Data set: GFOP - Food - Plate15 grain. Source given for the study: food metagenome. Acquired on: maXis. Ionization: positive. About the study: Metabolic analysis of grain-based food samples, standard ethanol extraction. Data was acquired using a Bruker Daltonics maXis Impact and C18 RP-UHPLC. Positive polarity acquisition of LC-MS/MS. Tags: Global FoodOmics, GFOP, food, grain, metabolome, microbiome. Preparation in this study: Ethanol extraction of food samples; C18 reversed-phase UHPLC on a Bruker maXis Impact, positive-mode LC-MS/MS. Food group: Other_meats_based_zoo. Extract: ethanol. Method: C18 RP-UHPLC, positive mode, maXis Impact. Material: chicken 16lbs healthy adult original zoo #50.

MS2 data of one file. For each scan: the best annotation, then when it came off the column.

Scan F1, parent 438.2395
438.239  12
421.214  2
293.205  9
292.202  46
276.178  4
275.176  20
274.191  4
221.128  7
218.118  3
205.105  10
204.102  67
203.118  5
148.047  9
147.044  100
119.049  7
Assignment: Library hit: Dicoumaroyl Spermidine; C25H31N3O4; [M+H]+; C(CCCNC(=O)C=Cc1ccc(O)cc1)NCCCNC(=O)C=Cc1ccc(O)cc1. (Benzene and substituted derivatives). RT = 227 s.
Peak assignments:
- 438.239 precursor
- 292.202 C16H26N3O2+
- 275.176 C16H23N2O2+
- 274.191 C16H24N3O+
- 221.128 C12H17N2O2+ (piece *NCCCNC(=O)C=Cc1ccc(O)cc1)
- 204.102 C12H14NO2+ (piece *CCCNC(=O)C=Cc1ccc(O)cc1)
- 203.118 C12H15N2O+
- 147.044 C9H7O2+ coumaroyl acylium
- 119.049 C8H7O+ (piece *C=Cc1ccc(O)cc1)

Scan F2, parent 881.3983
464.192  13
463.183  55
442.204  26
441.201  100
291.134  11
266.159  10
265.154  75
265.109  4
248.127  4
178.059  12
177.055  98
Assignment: Composition C48H57N4O12+; not identified further. RT = 274 s.
Peak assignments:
- 464.192 C23H30NO9+
- 441.201 C24H29N2O6+
- 291.134 C15H19N2O4+
- 265.154 C14H21N2O3+
- 177.055 C10H9O3+

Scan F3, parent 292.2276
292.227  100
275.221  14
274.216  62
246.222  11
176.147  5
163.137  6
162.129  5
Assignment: C18H30NO2+; most likely C18H29NO2 as [M+H]+. No structure assigned. RT = 285 s.
Peak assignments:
- 292.227 precursor
- 274.216 C18H28NO+
- 246.222 C17H28N+

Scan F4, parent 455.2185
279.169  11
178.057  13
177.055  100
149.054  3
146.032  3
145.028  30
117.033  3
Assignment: C25H31N2O6+; most likely C25H30N2O6 as [M+H]+. No structure assigned. Class: Cinnamic acids and derivatives. RT = 283 s.
Possible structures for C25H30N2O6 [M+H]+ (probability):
- COc1cc(C=CC(=O)NCCCCCNC(=O)C=Cc2ccc(O)c(OC)c2)ccc1O (in silico), p=0.21
- not listed, p=0.79
Peak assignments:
- 177.055 C10H9O3+
- 145.028 C9H5O2+

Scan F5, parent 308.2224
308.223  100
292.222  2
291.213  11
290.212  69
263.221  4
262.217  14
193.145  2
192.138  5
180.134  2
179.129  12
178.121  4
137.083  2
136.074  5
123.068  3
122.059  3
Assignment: C18H30NO3+; most likely C18H29NO3 as [M+H]+. No structure assigned. Class: Pyridines and derivatives. RT = 283 s.
Peak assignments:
- 308.223 precursor
- 290.212 C18H28NO2+
- 262.217 C17H28NO+
- 192.138 C12H18NO+
- 122.059 C7H8NO+

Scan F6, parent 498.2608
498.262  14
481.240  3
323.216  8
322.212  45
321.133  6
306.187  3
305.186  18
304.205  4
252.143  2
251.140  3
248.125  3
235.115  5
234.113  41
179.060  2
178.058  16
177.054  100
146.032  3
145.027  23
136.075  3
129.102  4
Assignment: C27H35N3O6, seen as [M+H]+. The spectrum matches Di-feruloyl-spermidine, c1(C=CC(=O)NCCCNCCCCNC(=O)C=Cc2ccc(O)c(OC)c2)ccc(O)c(OC)c1 (MSI level 2). Compound class: Benzenoids > Phenols. RT = 234 s.
Peak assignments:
- 498.262 precursor
- 322.212 C17H28N3O3+
- 305.186 C17H25N2O3+
- 234.113 C13H16NO3+ (piece *CCCNC(=O)C=Cc1ccc(O)c(OC)c1)
- 177.054 C10H9O3+ feruloyl acylium

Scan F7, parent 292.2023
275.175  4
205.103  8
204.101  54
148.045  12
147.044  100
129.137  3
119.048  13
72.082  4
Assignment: C16H26N3O2+; most likely C16H25N3O2 as [M+H]+. No structure assigned. RT = 229 s.
Possible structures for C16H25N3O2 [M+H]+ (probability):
- p-Coumaroyl spermidine, NCCCNCCCCNC(=O)C=Cc1ccc(O)cc1, p=0.18
- NCCCCNCCCNC(=O)C=Cc1ccc(O)cc1 (in silico), p=0.16
- not listed, p=0.66
Peak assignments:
- 204.101 C12H14NO2+
- 147.044 C9H7O2+
- 119.048 C8H7O+
